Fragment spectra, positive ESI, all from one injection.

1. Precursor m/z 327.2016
55.0162 70
69.0709 92
85.0641 126 C5H9O+
89.0594 999 C4H9O2+ (*CCOCCO)
120.0902 127
144.0908 35
146.8591 21
169.0974 33
180.9437 37
186.2204 74
186.9160 26
243.8927 113
298.1665 34
ID: Best structure, with high confidence: heptaethylene glycol, OCCOCCOCCOCCOCCOCCOCCO (C14H30O8, [M+H]+). Likely class: Organooxygen compounds. (p = 1.00). Retention time: 320 s.
Structure candidates for C14H30O8 [M+H]+, most likely first: heptaethylene glycol, OCCOCCOCCOCCOCCOCCOCCO 100%; other 0%

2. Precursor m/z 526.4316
89.0595 999
90.0604 138
98.0584 136
111.1159 95 C8H15+
133.0866 601
134.0943 34
156.0727 56
177.1139 204
177.7810 35
221.1372 97
272.2614 50
327.2008 354 C14H31O8+
327.3875 24
328.2006 273
329.2044 126
342.2859 62
397.2453 67
401.2815 33
473.2120 132
495.2635 50
495.3028 23
503.3040 41
ID: Ion formula C27H60NO8+; adduct and structure open. (p = 0.97). Retention time: 343 s.

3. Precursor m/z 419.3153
57.0696 762 C4H9+
69.0691 419 C5H9+
71.0863 999 C5H11+
73.0284 630 C3H5O2+
85.0985 253
89.0596 789
116.0708 400
129.1249 233
149.0240 514 C8H5O3+
225.1592 458
297.2791 41 C19H37O2+
313.1779 122
355.3125 302
402.2851 329
403.2010 138
405.0850 80
ID: Ion formula C26H43O4+; adduct and structure open. (p = 0.97). Retention time: 468 s.
Structure candidates for C26H42O4 [M+H]+, most likely first: Bis(3,5,5-trimethylhexyl) phthalate, CC(CCOC(=O)c1ccccc1C(=O)OCCC(C)CC(C)(C)C)CC(C)(C)C 17%; Diisononyl phthalate, CC(C)CCCCCCOC(=O)c1ccccc1C(=O)OCCCCCCC(C)C 5%; other 78%

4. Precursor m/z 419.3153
57.0693 506 C4H9+
71.0853 507 C5H11+
85.1007 296 C6H13+
121.0273 111
133.0855 89
149.0226 999 C8H5O3+
149.1188 14
150.0231 58
167.0337 89
211.2064 63
255.2112 21
296.2375 25
296.3511 12
357.2249 56
375.1177 23
ID: [M+H]+ of Diisononyl phthalate (C26H42O4); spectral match. CC(C)CCCCCCOC(=O)c1ccccc1C(=O)OCCCCCCC(C)C Regioisomers cannot be ruled out by MS2. Retention time: 769 s.

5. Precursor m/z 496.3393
86.0974 92 C5H12N+
87.0444 13
89.0588 12
104.1064 757 C5H14NO+
105.1102 52
184.0732 999 C5H15NO4P+
185.0745 56
258.1112 33
313.2807 22
419.2570 19
478.3270 68 C24H49NO6P+
478.7924 10
496.3395 479 C24H51NO7P+ (precursor)
ID: [M+H]+ of LPC 16:0, C24H50NO7P (rule-based lipid annotation). Retention time: 151 s.

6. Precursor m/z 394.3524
57.0702 65 C4H9+
87.0435 55 C4H7O2+
89.0598 999
103.0483 37
107.0720 78
111.1170 50 C8H15+
119.0825 58
133.0855 566
134.0901 43
151.0952 75
152.0990 63
177.1113 83
178.1142 137
186.0966 41
195.1217 832 C8H19O5+
196.1232 45
291.1685 42
299.2717 38
339.2321 36
346.3077 38
349.1359 37
379.2997 75
ID: C21H48NO5+; most likely C21H44O5 as [M+NH4]+. No structure assigned. (p = 0.95). Retention time: 332 s.
Structure candidates for C21H44O5 [M+NH4]+, most likely first: 2-[2-[2-(2-tridecoxyethoxy)ethoxy]ethoxy]ethanol, CCCCCCCCCCCCCOCCOCCOCCOCCO 13%; 2-[2-[2-(2-tridecan-7-yloxyethoxy)ethoxy]ethoxy]ethanol, CCCCCCC(CCCCCC)OCCOCCOCCOCCO 6%; CCCCCCCCCCCC(C)OCCOCCOCCOCCO (in silico) 4%; other 77%

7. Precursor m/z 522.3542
59.0679 51
60.0811 76 C3H10N+
86.0969 95 C5H12N+
104.1064 605 C5H14NO+
105.1089 33
106.1144 29
124.9969 15
133.0862 32
166.0599 21
177.1147 34
184.0733 999 C5H15NO4P+
185.0743 44
186.0768 14
229.1021 31
258.1070 45
411.0687 54
477.7878 40
486.8058 14
494.2856 54
504.3431 82 C26H51NO6P+
505.3434 39
522.3549 709 C26H53NO7P+ (precursor)
ID: Lipid: LPC 18:1 (C26H52NO7P, [M+H]+). Retention time: 184 s.

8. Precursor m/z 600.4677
57.0702 189 C4H9+
58.0366 185
69.0433 339
72.0894 380
89.0597 999 C4H9O2+
90.0627 189
103.0389 208 C4H7O3+
125.1313 228
131.0678 167
133.0862 400 C6H13O3+
191.1801 361 C14H23+
197.1047 151 C10H15NO3+•
207.0982 355
246.0958 384 C10H16NO6+
255.1259 229
265.1612 214
274.1772 257
301.2770 261 C21H35N+•
415.2544 198 C18H39O10+
421.3380 244
583.4404 842 C30H63O10+
584.4500 261
ID: Ion formula C30H66NO10+; adduct and structure open. Likely class: Organooxygen compounds. (p = 1.00). Retention time: 358 s.

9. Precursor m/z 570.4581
89.0599 668 C4H9O2+
90.0624 57
131.0715 29
133.0852 988 C6H13O3+
134.0892 202
155.0998 37
159.0833 50
161.1171 31
175.1002 36
177.1124 279 C8H17O4+
178.1178 57
203.1058 37
221.1427 42
265.1671 48
283.1279 30
283.1759 139 C12H27O7+
310.1969 31
353.2122 29
371.2268 999 C16H35O9+
372.2324 137
373.2320 34
570.4564 141 C29H64NO9+ (precursor)
ID: C29H64NO9+; most likely C29H60O9 as [M+NH4]+. No structure assigned. (p = 0.93). Retention time: 324 s.
Structure candidates for C29H60O9 [M+NH4]+, most likely first: CCCCCCCCCCCC(C)OCCOCCOCCOCCOCCOCCOCCOCCO 26%; CCCCCCCCCCCCCOCCOCCOCCOCCOCCOCCOCCOCCO 14%; CCCCCCCCCCC(CC)OCCOCCOCCOCCOCCOCCOCCOCCO (in silico) 4%; CCCCCCC(CCCCCC)OCCOCCOCCOCCOCCOCCOCCOCCO (in silico) 3%; other 53%

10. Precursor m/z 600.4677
85.1002 21
89.0592 999 C4H9O2+
127.1507 34
133.0845 216
184.0696 85
257.2468 106 C16H33O2+
265.1608 77
297.2609 112
301.2710 168
345.2616 61
347.2727 116
503.3084 147
516.2437 73
533.4696 22
545.3336 83
560.3076 32
563.8153 37
572.2196 82
584.4510 35
ID: [M+NH4]+ of C30H62O10: Polidocanol, CCCCCCCCCCCCOCCOCCOCCOCCOCCOCCOCCOCCOCCO, or an isomer much like it. Likely class: Organooxygen compounds. (p = 1.00). Retention time: 173 s.
Structure candidates for C30H62O10 [M+NH4]+, most likely first: Polidocanol, CCCCCCCCCCCCOCCOCCOCCOCCOCCOCCOCCOCCOCCO 44%; other 56%

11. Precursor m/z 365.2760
68.9925 382
72.0438 649 C3H6NO+
95.0858 835 C7H11+
95.1143 51
100.1105 680
111.1158 488 C8H15+
126.0519 762 C4H9NNaO2+
127.0548 582 C10H7+
127.0954 30
189.0897 490
203.0544 337
240.2312 653 C15H30NO+
250.9905 511
262.2144 999 C15H29NNaO+
266.7182 129
295.1680 222
305.2093 282 C17H30NaO3+
307.2693 815
348.2512 109 C19H35NNaO3+
365.2766 783 C19H38N2NaO3+ (precursor)
ID: [M+Na]+ of C19H38N2O3: Lauramidopropyl betaine, CCCCCCCCCCCC(=O)NCCC[N+](C)(C)CC(=O)[O-], or an isomer much like it. (p = 1.00). Retention time: 870 s.
Structure candidates for C19H38N2O3 [M+Na]+, most likely first: Lauramidopropyl betaine, CCCCCCCCCCCC(=O)NCCC[N+](C)(C)CC(=O)[O-] 100%; other 0%

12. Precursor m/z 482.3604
56.0487 94
60.0801 79
71.0733 83
71.0863 97
75.0437 81
81.0687 79
85.0409 96
86.0968 466 C5H12N+
87.0995 46
98.9829 85
104.1064 999 C5H14NO+
105.1087 145
124.9995 312 C2H6O4P+
126.0017 69
133.0885 57
166.0627 200 C5H13NO3P+
167.0641 49
168.0670 46
184.0729 259 C5H15NO4P+
275.1838 58
303.0294 65
368.8005 72
ID: Level 3: C24H52NO6P | [M+H]+ | LPC O-16:0 or isomer. Retention time: 184 s.

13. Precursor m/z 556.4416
57.0692 175 C4H9+
81.0686 179
85.1002 204 C6H13+
86.0949 285
89.0606 999 C4H9O2+
97.1012 244 C7H13+
117.0913 182 C6H13O2+
133.0850 900 C6H13O3+
151.0944 148
155.0691 183
161.1306 183
170.1958 162
177.1133 271
184.0726 195 C9H12O4+•
214.2204 181
257.2433 137
266.1684 175
353.2164 218
484.7528 139
488.3697 183
497.3723 312
540.4182 140
ID: C28H62NO9+; most likely C28H58O9 as [M+NH4]+. No structure assigned. (p = 0.95). Retention time: 182 s.
Structure candidates for C28H58O9 [M+NH4]+, most likely first: Octaethylene glycol monododecyl ether, CCCCCCCCCCCCOCCOCCOCCOCCOCCOCCOCCOCCO 50%; CCCCCCOCCOCCOCCOCCOCCOCCOCCOCCOCCCCCC 9%; other 41%

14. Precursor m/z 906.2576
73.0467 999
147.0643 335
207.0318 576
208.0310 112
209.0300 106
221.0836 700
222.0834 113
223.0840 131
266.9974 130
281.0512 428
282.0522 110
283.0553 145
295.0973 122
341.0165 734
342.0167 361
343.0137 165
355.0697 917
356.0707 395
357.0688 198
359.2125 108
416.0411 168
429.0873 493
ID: Unassigned. Retention time: 812 s.

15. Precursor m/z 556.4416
70.0743 106
71.0842 57
73.0647 159 C4H9O+
87.0446 307 C4H7O2+
89.0602 999 C4H9O2+
98.1040 83
101.0589 83 C5H9O2+
113.1322 104 C8H17+
117.0894 129
133.0851 534 C6H13O3+
134.0895 67
135.0989 129
177.1138 106 C11H15NO+•
178.1192 58
219.1249 70
221.1397 173 C13H19NO2+•
257.2457 104
303.2836 88
371.2301 80
521.2762 104
539.4106 280
540.4211 65
ID: C28H62NO9+; most likely C28H58O9 as [M+NH4]+. No structure assigned. (p = 0.95). Retention time: 338 s.
Structure candidates for C28H58O9 [M+NH4]+, most likely first: Octaethylene glycol monododecyl ether, CCCCCCCCCCCCOCCOCCOCCOCCOCCOCCOCCOCCO 50%; other 50%

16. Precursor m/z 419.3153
57.0717 156
65.0390 61 C5H5+
71.0852 733 C5H11+
72.0891 49
85.1007 347 C6H13+
86.1062 51
89.0598 80
97.1017 107 C7H13+
149.0225 999 C8H5O3+
150.0240 67
ID: Level 4: C26H42O4 | [M+H]+. Retention time: 637 s.

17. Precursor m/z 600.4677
57.0705 237 C4H9+
71.0859 682 C5H11+
73.0636 152
85.1003 303 C6H13+
89.0598 786 C4H9O2+
99.1153 191
111.1166 148 C8H15+
127.1494 98
131.0807 104
133.0851 999 C6H13O3+
134.0880 251
177.1109 402
257.2487 253 C16H33O2+
265.1670 159 C15H23NO3+•
301.2734 113 C18H37O3+
371.2258 118
415.2569 359
416.2596 201
583.4412 396 C30H63O10+
584.4430 343
585.4447 168
600.4650 337 C30H66NO10+ (precursor)
ID: C30H62O10, [M+NH4]+: Polidocanol or an isomer (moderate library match). CCCCCCCCCCCCOCCOCCOCCOCCOCCOCCOCCOCCOCCO Branching and double-bond position are not determined by this spectrum. Retention time: 280 s.

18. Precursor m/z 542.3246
86.0960 166 C5H12N+
89.0596 99
93.0691 56 C7H9+
99.1163 62 C7H15+
103.0089 29
104.1066 321 C5H14NO+
124.0777 93
131.1620 66
133.0842 54
184.0729 999 C5H15NO4P+
185.0765 85
260.1413 37
297.1476 50
349.0632 57
377.0697 71
450.7663 42
507.7739 32
524.3122 54 C28H47NO6P+
525.3954 31
526.7814 76
527.4034 38
542.3204 441 C28H49NO7P+ (precursor)
ID: lysophosphatidylcholine; LPC 20:5; C28H48NO7P; [M+H]+. Retention time: 80 s.

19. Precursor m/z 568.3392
56.0498 22
60.0808 144 C3H10N+
67.0544 32
86.0966 281 C5H12N+
87.0933 33
98.9830 38
104.1068 999 C5H14NO+
105.1101 102
107.0834 30
119.0848 45 C9H11+
121.1038 23
124.9994 263 C2H6O4P+
131.0876 38
145.0994 60
147.1148 24
150.0659 39
163.0147 68 C5H8O4P+
168.0651 34
184.0438 27
184.0728 775 C5H15NO4P+
185.0767 113
386.2720 42
ID: Fragments are those of a lysophosphatidylcholine. Mass fits LPC 22:6, C30H50NO7P, as [M+H]+. Retention time: 117 s.

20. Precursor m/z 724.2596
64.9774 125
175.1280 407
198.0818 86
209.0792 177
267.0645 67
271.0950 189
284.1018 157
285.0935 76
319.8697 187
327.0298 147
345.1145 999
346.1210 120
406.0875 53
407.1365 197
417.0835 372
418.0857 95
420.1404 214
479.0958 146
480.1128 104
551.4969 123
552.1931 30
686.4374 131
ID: Not annotated. Retention time: 660 s.

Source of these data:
Organism: Tunicata
Acquired on: 6545 Q-TOF LC/MS
Preparation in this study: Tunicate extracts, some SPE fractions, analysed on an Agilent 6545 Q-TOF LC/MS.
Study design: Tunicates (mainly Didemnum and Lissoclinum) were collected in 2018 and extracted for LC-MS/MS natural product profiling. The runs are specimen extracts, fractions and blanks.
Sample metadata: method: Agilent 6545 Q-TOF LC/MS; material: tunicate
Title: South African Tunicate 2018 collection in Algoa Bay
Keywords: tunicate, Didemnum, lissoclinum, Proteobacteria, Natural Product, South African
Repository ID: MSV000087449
